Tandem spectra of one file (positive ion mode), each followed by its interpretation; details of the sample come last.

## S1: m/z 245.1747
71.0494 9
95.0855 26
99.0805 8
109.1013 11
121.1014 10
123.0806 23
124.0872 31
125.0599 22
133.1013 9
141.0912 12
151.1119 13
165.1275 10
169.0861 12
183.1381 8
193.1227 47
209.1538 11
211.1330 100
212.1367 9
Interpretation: Assigned ions: 211.1330 C12H19O3+, 193.1227 C12H17O2+, 123.0806 C8H11O+, 95.0855 C7H11+. C13H25O4+; most likely C13H24O4 as [M+H]+. No structure assigned. Estimated probability 0.91. Retention 2.7 min.

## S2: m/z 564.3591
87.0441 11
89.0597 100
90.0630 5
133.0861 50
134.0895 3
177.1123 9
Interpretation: Fragment formulas: 177.1123 C8H17O4+, 133.0861 C6H13O3+, 89.0597 C4H9O2+, 87.0441 C4H7O2+. [M+NH4]+ of C24H50O13. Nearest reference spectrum dodecaethylene glycol, OCCOCCOCCOCCOCCOCCOCCOCCOCCOCCOCCOCCO; the fit is partial, so an isomer is as likely. Retention 2.7 min.

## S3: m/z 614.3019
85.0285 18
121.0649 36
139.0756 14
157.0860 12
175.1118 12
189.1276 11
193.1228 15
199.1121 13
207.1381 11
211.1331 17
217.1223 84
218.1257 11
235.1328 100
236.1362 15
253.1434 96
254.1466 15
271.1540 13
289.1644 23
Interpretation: Peaks explained: 253.1434 C14H21O4+, 235.1328 C14H19O3+, 217.1223 C14H17O2+. C26H48NO15+; most likely C26H44O15 as [M+NH4]+. No structure assigned. Class: Fatty Acyls. Estimated probability 0.99. Retention 2.7 min.

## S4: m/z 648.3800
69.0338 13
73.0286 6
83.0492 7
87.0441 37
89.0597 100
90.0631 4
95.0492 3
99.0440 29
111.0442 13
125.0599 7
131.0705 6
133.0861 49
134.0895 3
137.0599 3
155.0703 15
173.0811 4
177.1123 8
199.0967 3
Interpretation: Fragments: 133.0861 C6H13O3+, 89.0597 C4H9O2+. C28H58NO15+; most likely C28H54O15 as [M+NH4]+. No structure assigned. Estimated probability 0.96. Retention 2.8 min.
Structure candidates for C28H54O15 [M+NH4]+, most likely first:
- OCCOCCOCCOCCOCCOCCOC1COC2C(OCCOCCOCCOCCOCCO)COC12 (in silico) (0.14)
- something else (0.86)

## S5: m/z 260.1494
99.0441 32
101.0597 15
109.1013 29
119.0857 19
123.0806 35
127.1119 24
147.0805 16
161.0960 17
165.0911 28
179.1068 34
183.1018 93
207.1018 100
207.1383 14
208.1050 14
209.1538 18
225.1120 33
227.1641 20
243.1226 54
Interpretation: Fragment formulas: 243.1226 C12H19O5+, 225.1120 C12H17O4+, 207.1018 C12H15O3+, 183.1018 C10H15O3+, 179.1068 C11H15O2+, 123.0806 C8H11O+. The ion is C12H22NO5+. Estimated probability 1.00. Retention 2.8 min.

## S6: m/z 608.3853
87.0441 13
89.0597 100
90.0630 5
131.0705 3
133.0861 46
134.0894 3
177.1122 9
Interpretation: Assigned ions: 133.0861 C6H13O3+, 89.0597 C4H9O2+. Tentative: HO-PEG13-OH (C26H54O14, [M+NH4]+), OCCOCCOCCOCCOCCOCCOCCOCCOCCOCCOCCOCCOCCO, or a close isomer. Retention 2.8 min.

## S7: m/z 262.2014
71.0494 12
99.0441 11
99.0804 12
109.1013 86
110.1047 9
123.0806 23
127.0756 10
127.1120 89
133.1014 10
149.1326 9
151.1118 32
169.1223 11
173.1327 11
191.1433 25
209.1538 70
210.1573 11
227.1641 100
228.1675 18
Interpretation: Peaks explained: 227.1641 C13H23O3+, 209.1538 C13H21O2+, 127.1120 C8H15O+, 109.1013 C8H13+. C13H28NO4+; most likely C13H24O4 as [M+NH4]+. No structure assigned. Estimated probability 0.99. Retention 2.8 min.
Structure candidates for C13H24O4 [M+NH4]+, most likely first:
- CC(=O)CCC(O)C1(C)CCC(C(C)(C)O)O1 (0.11)
- something else (0.89)

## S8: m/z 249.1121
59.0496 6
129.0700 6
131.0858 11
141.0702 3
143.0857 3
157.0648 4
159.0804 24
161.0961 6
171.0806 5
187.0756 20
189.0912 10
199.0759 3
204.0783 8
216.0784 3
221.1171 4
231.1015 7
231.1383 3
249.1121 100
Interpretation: Assigned ions: 187.0756 C12H11O2+, 159.0804 C11H11O+, 131.0858 C10H11+. The ion is C14H17O4+. Estimated probability 1.00. Retention 2.8 min.

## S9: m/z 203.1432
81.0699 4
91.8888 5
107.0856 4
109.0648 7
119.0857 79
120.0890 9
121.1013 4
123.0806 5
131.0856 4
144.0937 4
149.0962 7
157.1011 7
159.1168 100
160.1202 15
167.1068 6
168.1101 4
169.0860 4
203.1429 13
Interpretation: Peaks explained: 159.1168 C12H15+, 119.0857 C9H11+. The ion is C14H19O+. Estimated probability 0.98. Retention 2.8 min.

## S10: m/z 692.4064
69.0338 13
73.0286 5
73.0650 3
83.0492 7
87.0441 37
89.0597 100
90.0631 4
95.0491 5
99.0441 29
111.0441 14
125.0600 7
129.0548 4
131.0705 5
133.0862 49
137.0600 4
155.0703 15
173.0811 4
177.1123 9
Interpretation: Fragments: 133.0862 C6H13O3+, 89.0597 C4H9O2+, 87.0441 C4H7O2+. C30H62NO16+; most likely C30H58O16 as [M+NH4]+. No structure assigned. Estimated probability 0.97. Retention 2.8 min.

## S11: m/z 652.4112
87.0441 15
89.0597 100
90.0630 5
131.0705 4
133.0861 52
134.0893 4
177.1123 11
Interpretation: Main product ions: 133.0861 C6H13O3+, 89.0597 C4H9O2+. Tentative: HO-PEG14-OH (C28H58O15, [M+NH4]+), OCCOCCOCCOCCOCCOCCOCCOCCOCCOCCOCCOCCOCCOCCO, or a close isomer. Retention 2.9 min.

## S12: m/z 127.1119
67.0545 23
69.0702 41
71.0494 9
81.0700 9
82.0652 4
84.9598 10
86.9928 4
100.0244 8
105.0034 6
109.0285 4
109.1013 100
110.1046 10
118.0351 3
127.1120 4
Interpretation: Peaks explained: 109.1013 C8H13+, 81.0700 C6H9+, 69.0702 C5H9+, 67.0545 C5H7+. The ion is C8H15O+. Estimated probability 1.00. Retention 2.9 min.
Structure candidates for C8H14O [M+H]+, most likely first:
- sulcatone, CC(=O)CCC=C(C)C (0.32)
- 5-Octen-2-one, CCC=CCCC(C)=O (0.05)
- 5-Methyl-5-hepten-2-one, CC=C(C)CCC(C)=O (0.05)
- something else (0.58)

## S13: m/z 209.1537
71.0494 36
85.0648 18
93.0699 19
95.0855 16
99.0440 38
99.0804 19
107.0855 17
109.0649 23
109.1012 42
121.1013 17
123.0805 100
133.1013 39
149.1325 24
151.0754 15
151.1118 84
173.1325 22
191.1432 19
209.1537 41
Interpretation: Main product ions: 151.1118 C10H15O+, 123.0805 C8H11O+, 109.1012 C8H13+. The ion is C13H21O2+. Estimated probability 1.00. Co-elutes with S7, which gives this ion as a fragment: possibly formed in the source. Retention 2.9 min.

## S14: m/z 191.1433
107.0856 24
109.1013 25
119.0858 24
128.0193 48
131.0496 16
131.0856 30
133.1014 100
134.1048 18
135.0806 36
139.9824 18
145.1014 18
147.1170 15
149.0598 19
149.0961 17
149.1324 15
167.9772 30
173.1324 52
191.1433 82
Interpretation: Fragment formulas: 173.1324 C13H17+, 135.0806 C9H11O+, 133.1014 C10H13+, 131.0856 C10H11+. The ion is C13H19O+. Estimated probability 1.00. Retention 2.9 min.

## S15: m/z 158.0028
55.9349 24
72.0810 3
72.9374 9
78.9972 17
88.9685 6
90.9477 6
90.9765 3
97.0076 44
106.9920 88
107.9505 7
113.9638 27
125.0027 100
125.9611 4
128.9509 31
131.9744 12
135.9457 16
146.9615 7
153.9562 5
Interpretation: Not annotated. Retention 2.9 min.

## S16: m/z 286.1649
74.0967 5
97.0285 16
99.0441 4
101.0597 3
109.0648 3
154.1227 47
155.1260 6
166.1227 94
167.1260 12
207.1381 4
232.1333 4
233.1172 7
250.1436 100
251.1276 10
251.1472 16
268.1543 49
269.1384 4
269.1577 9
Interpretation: Fragments: 250.1436 C14H20NO3+, 166.1227 C10H16NO+. The ion is C14H24NO5+. Estimated probability 0.99. Retention 2.9 min.

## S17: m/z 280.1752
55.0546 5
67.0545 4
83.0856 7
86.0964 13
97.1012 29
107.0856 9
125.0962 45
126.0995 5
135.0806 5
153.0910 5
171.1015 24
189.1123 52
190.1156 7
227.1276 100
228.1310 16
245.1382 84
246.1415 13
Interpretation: Main product ions: 245.1382 C12H21O5+, 227.1276 C12H19O4+, 189.1123 C9H17O4+, 125.0962 C8H13O+. The ion is C12H26NO6+. Estimated probability 1.00. Retention 2.9 min.

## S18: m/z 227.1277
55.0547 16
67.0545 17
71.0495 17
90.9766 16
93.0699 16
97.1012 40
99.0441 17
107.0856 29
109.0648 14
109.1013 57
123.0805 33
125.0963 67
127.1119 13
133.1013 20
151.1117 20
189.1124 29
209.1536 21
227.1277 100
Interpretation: Peaks explained: 125.0963 C8H13O+, 109.1013 C8H13+. The ion is C12H19O4+. May be an in-source fragment. Estimated probability 1.00. Possibly an in-source product of S17. Retention 3.0 min.

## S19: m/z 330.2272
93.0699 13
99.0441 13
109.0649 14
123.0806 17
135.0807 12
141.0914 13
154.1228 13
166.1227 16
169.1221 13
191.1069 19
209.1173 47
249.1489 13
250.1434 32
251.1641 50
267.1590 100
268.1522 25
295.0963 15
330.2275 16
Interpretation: Fragment formulas: 267.1590 C15H23O4+, 251.1641 C15H23O3+. The ion is C17H32NO5+. Estimated probability 0.95. Retention 3.0 min.

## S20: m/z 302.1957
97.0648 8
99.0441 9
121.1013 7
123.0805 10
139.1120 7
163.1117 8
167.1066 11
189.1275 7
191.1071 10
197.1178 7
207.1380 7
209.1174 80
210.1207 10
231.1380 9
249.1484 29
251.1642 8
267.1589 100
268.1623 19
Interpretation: Main product ions: 267.1589 C15H23O4+, 249.1484 C15H21O3+, 209.1174 C12H17O3+, 167.1066 C10H15O2+. C15H28NO5+; most likely C15H24O5 as [M+NH4]+. No structure assigned. Estimated probability 0.98. Retention 3.0 min.

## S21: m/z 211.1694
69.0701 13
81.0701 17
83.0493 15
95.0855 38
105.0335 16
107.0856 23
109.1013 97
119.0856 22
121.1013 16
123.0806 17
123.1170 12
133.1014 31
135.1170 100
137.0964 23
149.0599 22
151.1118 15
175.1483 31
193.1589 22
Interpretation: Peaks explained: 135.1170 C10H15+, 109.1013 C8H13+, 95.0855 C7H11+. The ion is C13H23O2+. Estimated probability 1.00. Retention 3.0 min.

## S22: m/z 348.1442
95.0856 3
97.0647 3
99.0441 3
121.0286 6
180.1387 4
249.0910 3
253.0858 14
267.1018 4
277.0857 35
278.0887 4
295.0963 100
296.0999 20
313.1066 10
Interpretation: Peaks explained: 295.0963 C18H15O4+, 277.0857 C18H13O3+, 253.0858 C16H13O3+. C18H22NO6+; most likely C18H18O6 as [M+NH4]+. No structure assigned. Estimated probability 0.95. Retention 3.0 min.
Structure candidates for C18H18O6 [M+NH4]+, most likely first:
- O=C(O)CCc1ccc(Oc2cc(CCC(=O)O)ccc2O)cc1 (0.09)
- O=C(O)CCc1ccc(O)c(-c2cc(CCC(=O)O)ccc2O)c1 (0.08)
- O=C(O)CC(c1cccc(O)c1)C(CC(=O)O)c1cccc(O)c1 (in silico) (0.03)
- something else (0.80)

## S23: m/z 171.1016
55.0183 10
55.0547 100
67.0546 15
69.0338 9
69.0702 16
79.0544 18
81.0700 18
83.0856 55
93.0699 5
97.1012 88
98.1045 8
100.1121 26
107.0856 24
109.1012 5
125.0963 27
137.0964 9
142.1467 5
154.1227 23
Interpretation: Main product ions: 125.0963 C8H13O+, 107.0856 C8H11+, 97.1012 C7H13+, 83.0856 C6H11+, 79.0544 C6H7+, 55.0547 C4H7+. The ion is C9H15O3+. Estimated probability 1.00. Retention 3.0 min.

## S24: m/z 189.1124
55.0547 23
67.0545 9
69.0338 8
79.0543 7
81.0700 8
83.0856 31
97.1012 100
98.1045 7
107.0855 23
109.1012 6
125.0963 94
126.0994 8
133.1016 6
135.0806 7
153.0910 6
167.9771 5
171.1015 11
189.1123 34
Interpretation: Fragment formulas: 125.0963 C8H13O+, 97.1012 C7H13+. Azelaic acid, C9H16O4, [M+H]+, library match (level 2). SMILES O=C(O)CCCCCCCC(=O)O In shorthand, FA 9:1;O2. Regioisomers cannot be ruled out by MS2. Retention 3.0 min.

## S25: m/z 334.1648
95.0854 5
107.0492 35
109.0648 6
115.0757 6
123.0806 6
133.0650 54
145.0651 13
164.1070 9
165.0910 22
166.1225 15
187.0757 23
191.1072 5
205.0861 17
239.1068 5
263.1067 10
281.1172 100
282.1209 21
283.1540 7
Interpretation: C18H24NO5+; most likely C18H20O5 as [M+NH4]+. No structure assigned. Estimated probability 0.93. Retention 3.1 min.

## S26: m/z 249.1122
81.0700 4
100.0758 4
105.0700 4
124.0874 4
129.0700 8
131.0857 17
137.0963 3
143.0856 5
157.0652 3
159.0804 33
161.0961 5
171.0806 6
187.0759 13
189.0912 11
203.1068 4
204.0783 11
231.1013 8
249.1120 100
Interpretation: Assigned ions: 231.1013 C14H15O3+, 189.0912 C12H13O2+, 187.0759 C12H11O2+, 159.0804 C11H11O+, 131.0857 C10H11+, 129.0700 C10H9+. The ion is C14H17O4+. Estimated probability 1.00. Retention 3.2 min.

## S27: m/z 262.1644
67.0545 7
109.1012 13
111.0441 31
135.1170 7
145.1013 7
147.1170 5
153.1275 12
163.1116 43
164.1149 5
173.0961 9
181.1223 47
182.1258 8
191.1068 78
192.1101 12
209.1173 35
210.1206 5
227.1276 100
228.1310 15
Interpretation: Peaks explained: 227.1276 C12H19O4+, 191.1068 C12H15O2+, 181.1223 C11H17O2+. C12H24NO5+; most likely C12H20O5 as [M+NH4]+. No structure assigned. Estimated probability 0.99. Retention 3.2 min.
Structure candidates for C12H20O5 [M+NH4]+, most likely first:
- 4-Oxododecanedioic acid, O=C(O)CCCCCCCC(=O)CCC(=O)O (0.30)
- 6-Oxododecanedioic acid, O=C(O)CCCCCC(=O)CCCCC(=O)O (0.04)
- something else (0.66)

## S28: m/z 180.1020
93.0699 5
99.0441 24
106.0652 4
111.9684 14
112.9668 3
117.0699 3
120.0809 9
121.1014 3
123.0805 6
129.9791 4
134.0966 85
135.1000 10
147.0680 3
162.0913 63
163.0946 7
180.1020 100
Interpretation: Assigned ions: 162.0913 C10H12NO+, 134.0966 C9H12N+, 120.0809 C8H10N+, 99.0441 C5H7O2+. The ion is C10H14NO2+. Estimated probability 1.00. Retention 3.3 min.

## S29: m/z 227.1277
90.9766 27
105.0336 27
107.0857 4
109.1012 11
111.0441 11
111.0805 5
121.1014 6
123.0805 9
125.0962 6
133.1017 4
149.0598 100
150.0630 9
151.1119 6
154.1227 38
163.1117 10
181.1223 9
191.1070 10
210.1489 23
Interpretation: Fragment formulas: 149.0598 C9H9O2+, 111.0441 C6H7O2+, 109.1012 C8H13+, 105.0336 C7H5O+. The ion is C12H19O4+. May be an in-source fragment. Estimated probability 1.00. Retention 3.3 min.

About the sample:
Organism or sample type: Homo sapiens
MS platform: Q Exactive
Study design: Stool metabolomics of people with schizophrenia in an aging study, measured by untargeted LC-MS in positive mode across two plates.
Clinical group: schizophrenia
Method: positive mode, Q Exactive
Material: stool
Title: Schizophrenia and aging study
Repository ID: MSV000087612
